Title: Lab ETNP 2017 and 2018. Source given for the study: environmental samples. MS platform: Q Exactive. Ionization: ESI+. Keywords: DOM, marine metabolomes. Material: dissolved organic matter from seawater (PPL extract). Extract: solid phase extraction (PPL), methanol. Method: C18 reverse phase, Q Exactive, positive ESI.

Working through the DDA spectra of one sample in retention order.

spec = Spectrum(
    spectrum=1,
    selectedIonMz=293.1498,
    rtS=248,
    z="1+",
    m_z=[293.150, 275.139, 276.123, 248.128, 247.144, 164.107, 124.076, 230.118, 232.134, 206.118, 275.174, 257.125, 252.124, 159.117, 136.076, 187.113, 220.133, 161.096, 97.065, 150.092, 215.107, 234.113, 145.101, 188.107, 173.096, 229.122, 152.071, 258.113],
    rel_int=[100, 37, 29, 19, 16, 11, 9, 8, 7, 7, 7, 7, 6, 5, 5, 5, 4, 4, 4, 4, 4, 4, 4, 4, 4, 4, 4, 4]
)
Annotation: Ion C15H21N2O4+, likely [M+H]+ of C15H20N2O4; structure open.
Annotated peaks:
97.065 = C6H9O+
124.076 = C7H10NO+
136.076 = C8H10NO+
145.101 = C11H13+
150.092 = C9H12NO+
152.071 = C8H10NO2+
159.117 = C12H15+
161.096 = C11H13O+
164.107 = C10H14NO+
173.096 = C12H13O+
187.113 = C13H15O+
188.107 = C12H14NO+
206.118 = C12H16NO2+ (loss of C3H5NO2)
215.107 = C14H15O2+ (loss of CH6N2O2)
220.133 = C13H18NO2+ (loss of C2H3NO2)
230.118 = C14H16NO2+ (loss of CH5NO2)
232.134 = C14H18NO2+ (loss of CH3NO2)
234.113 = C13H16NO3+ (loss of C2H5NO)
247.144 = C14H19N2O2+ (loss of CH2O2)
248.128 = C14H18NO3+ (loss of CH3NO)
252.124 = C13H18NO4+ (loss of C2H3N)
258.113 = C15H16NO3+ (loss of H2O + NH3)
275.139 = C15H19N2O3+ (loss of H2O)
276.123 = C15H18NO4+ (loss of NH3)
293.150 = C15H21N2O4+ (precursor)
Ranked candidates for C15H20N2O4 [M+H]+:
17% Bripiodionen, CC(C)C1OC(=C2C(=O)C(CC(N)=O)N=C2O)C=CC1C
9% Epiderstatin, CC1CC(C)C(O)=NC1=CC(=O)CC1CC(=O)N=C(O)C1
74% none of these

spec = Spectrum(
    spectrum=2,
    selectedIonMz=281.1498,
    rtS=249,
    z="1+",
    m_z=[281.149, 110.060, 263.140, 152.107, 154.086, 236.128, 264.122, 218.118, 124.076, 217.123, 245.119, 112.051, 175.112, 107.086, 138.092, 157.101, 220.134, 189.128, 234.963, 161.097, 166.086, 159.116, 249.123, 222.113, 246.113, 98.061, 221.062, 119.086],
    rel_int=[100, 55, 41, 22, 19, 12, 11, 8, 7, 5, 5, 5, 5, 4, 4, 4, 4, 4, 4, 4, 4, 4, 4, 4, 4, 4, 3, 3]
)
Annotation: The ion is C14H21N2O4+.
Annotated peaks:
98.061 = C5H8NO+
107.086 = C8H11+
110.060 = C6H8NO+
119.086 = C9H11+
124.076 = C7H10NO+
138.092 = C8H12NO+
152.107 = C9H14NO+
154.086 = C8H12NO2+
157.101 = C12H13+
159.116 = C12H15+
161.097 = C11H13O+
166.086 = C9H12NO2+
175.112 = C12H15O+
189.128 = C13H17O+ (loss of CH4N2O3)
218.118 = C13H16NO2+ (loss of CH5NO2)
220.134 = C13H18NO2+ (loss of CH3NO2)
222.113 = C12H16NO3+ (loss of C2H5NO)
236.128 = C13H18NO3+ (loss of CH3NO)
246.113 = C14H16NO3+ (loss of H2O + NH3)
249.123 = C13H17N2O3+ (loss of CH4O)
263.140 = C14H19N2O3+ (loss of H2O)
264.122 = C14H18NO4+ (loss of NH3)
281.149 = C14H21N2O4+ (precursor)

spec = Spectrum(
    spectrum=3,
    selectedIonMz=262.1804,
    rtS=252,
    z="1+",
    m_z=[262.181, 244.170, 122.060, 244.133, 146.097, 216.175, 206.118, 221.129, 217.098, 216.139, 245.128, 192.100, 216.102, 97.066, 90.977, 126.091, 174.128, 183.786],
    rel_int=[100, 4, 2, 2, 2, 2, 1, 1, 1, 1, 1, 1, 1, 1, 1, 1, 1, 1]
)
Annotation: The ion is C16H24NO2+.
Annotated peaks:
122.060 = C7H8NO+
126.091 = C7H12NO+
146.097 = C10H12N+
174.128 = C12H16N+ (loss of C4H8O2)
206.118 = C12H16NO2+ (loss of C4H8)
216.139 = C14H18NO+ (loss of C2H6O)
216.175 = C15H22N+ (loss of CH2O2)
244.170 = C16H22NO+ (loss of H2O)
262.181 = C16H24NO2+ (precursor)
Ranked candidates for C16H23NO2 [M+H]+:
6% CC1CC2=CC(=O)C3CCCN4CCCC23C4(O)C1
5% CC1CC2CC(=O)C3=CCCN4CCCC32C4(O)C1
89% none of these

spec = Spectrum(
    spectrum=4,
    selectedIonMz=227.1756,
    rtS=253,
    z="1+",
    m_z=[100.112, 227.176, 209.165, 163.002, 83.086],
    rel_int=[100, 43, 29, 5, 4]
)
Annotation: The ion is C12H23N2O2+.
Annotated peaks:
100.112 = C6H14N+
209.165 = C12H21N2O+ (loss of H2O)
227.176 = C12H23N2O2+ (precursor)

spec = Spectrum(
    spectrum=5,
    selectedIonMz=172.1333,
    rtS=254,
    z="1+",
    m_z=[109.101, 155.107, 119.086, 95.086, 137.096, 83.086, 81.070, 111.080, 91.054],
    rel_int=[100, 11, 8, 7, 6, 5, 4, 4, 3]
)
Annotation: The ion is C9H18NO2+.
Annotated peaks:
81.070 = C6H9+ (loss of C3H9NO2)
83.086 = C6H11+ (loss of C3H7NO2)
95.086 = C7H11+ (loss of C2H7NO2)
109.101 = C8H13+ (loss of CH5NO2)
111.080 = C7H11O+ (loss of C2H7NO)
119.086 = C9H11+ (loss of 2 H2O + NH3)
137.096 = C9H13O+ (loss of H2O + NH3)
155.107 = C9H15O2+ (loss of NH3)

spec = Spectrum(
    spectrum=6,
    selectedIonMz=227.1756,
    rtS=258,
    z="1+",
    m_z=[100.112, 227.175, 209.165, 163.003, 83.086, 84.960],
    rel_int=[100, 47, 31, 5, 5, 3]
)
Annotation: The ion is C12H23N2O2+.
Annotated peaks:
83.086 = C6H11+
100.112 = C6H14N+
209.165 = C12H21N2O+ (loss of H2O)
227.175 = C12H23N2O2+ (precursor)

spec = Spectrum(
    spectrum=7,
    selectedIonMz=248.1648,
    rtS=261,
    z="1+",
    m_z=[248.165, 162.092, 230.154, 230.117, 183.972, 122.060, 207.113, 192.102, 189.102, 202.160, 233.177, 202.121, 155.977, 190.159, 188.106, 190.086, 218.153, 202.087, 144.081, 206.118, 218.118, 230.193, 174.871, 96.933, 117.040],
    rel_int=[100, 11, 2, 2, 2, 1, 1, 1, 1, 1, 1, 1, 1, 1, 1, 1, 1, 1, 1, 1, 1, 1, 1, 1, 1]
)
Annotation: The ion is C15H22NO2+.
Annotated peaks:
122.060 = C7H8NO+
144.081 = C10H10N+
162.092 = C10H12NO+ (loss of C5H10O)
188.106 = C12H14NO+ (loss of C3H8O)
190.086 = C11H12NO2+ (loss of C4H10)
190.159 = C13H20N+ (loss of C2H2O2)
192.102 = C11H14NO2+ (loss of C4H8)
202.160 = C14H20N+ (loss of CH2O2)
206.118 = C12H16NO2+ (loss of C3H6)
218.118 = C13H16NO2+ (loss of C2H6)
218.153 = C14H20NO+ (loss of CH2O)
230.154 = C15H20NO+ (loss of H2O)
248.165 = C15H22NO2+ (precursor)

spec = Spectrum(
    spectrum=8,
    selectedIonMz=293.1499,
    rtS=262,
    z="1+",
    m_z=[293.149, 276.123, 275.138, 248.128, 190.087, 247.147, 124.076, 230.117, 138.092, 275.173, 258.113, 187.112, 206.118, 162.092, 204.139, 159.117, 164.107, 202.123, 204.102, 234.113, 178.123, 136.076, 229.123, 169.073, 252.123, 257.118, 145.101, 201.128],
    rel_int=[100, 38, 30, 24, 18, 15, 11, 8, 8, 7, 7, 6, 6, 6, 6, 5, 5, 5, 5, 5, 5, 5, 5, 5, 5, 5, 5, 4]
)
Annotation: Ion C15H21N2O4+, likely [M+H]+ of C15H20N2O4; structure open.
Annotated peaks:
124.076 = C7H10NO+
136.076 = C8H10NO+
138.092 = C8H12NO+
145.101 = C11H13+
159.117 = C12H15+
162.092 = C10H12NO+
164.107 = C10H14NO+
169.073 = C8H11NO3+•
178.123 = C11H16NO+
187.112 = C13H15O+
190.087 = C11H12NO2+
201.128 = C14H17O+ (loss of CH4N2O3)
202.123 = C13H16NO+ (loss of C2H5NO3)
204.102 = C12H14NO2+ (loss of C3H7NO2)
204.139 = C13H18NO+ (loss of C2H3NO3)
206.118 = C12H16NO2+ (loss of C3H5NO2)
230.117 = C14H16NO2+ (loss of CH5NO2)
234.113 = C13H16NO3+ (loss of C2H5NO)
248.128 = C14H18NO3+ (loss of CH3NO)
252.123 = C13H18NO4+ (loss of C2H3N)
258.113 = C15H16NO3+ (loss of H2O + NH3)
275.138 = C15H19N2O3+ (loss of H2O)
276.123 = C15H18NO4+ (loss of NH3)
293.149 = C15H21N2O4+ (precursor)
Ranked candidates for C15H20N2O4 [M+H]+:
17% Bripiodionen, CC(C)C1OC(=C2C(=O)C(CC(N)=O)N=C2O)C=CC1C
9% Epiderstatin, CC1CC(C)C(O)=NC1=CC(=O)CC1CC(=O)N=C(O)C1
74% none of these

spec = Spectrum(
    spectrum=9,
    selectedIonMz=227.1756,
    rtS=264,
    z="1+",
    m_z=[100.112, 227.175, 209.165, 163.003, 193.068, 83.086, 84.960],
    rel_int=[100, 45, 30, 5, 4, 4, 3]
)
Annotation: The ion is C12H23N2O2+.
Annotated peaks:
100.112 = C6H14N+
209.165 = C12H21N2O+ (loss of H2O)
227.175 = C12H23N2O2+ (precursor)

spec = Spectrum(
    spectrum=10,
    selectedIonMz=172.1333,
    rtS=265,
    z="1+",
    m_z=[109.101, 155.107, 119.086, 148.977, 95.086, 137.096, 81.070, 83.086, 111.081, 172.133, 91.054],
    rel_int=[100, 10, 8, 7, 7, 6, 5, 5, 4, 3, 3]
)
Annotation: Ion C9H18NO2+, likely [M+NH4]+ of C9H14O2; structure open.
Annotated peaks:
81.070 = C6H9+ (loss of C3H9NO2)
83.086 = C6H11+ (loss of C3H7NO2)
95.086 = C7H11+ (loss of C2H7NO2)
109.101 = C8H13+ (loss of CH5NO2)
111.081 = C7H11O+ (loss of C2H7NO)
119.086 = C9H11+ (loss of 2 H2O + NH3)
137.096 = C9H13O+ (loss of H2O + NH3)
155.107 = C9H15O2+ (loss of NH3)
172.133 = C9H18NO2+ (precursor)

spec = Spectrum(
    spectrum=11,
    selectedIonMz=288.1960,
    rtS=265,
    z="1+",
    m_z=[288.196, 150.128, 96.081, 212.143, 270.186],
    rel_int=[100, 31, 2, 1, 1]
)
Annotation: The ion is C18H26NO2+.
Annotated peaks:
96.081 = C6H10N+
150.128 = C10H16N+
212.143 = C15H18N+ (loss of C3H8O2)
288.196 = C18H26NO2+ (precursor)

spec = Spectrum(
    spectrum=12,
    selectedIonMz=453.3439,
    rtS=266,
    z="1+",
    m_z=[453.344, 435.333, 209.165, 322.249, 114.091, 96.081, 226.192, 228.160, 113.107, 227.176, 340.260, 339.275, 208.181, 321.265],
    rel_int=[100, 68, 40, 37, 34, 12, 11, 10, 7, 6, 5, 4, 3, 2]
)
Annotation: The ion is C24H45N4O4+. Likely class: Lactams.
Annotated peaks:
96.081 = C6H10N+
113.107 = C6H13N2+
114.091 = C6H12NO+
209.165 = C12H21N2O+
226.192 = C12H24N3O+
227.176 = C12H23N2O2+
228.160 = C12H22NO3+
322.249 = C18H32N3O2+
339.275 = C18H35N4O2+
340.260 = C18H34N3O3+
435.333 = C24H43N4O3+ (loss of H2O)
453.344 = C24H45N4O4+ (precursor)
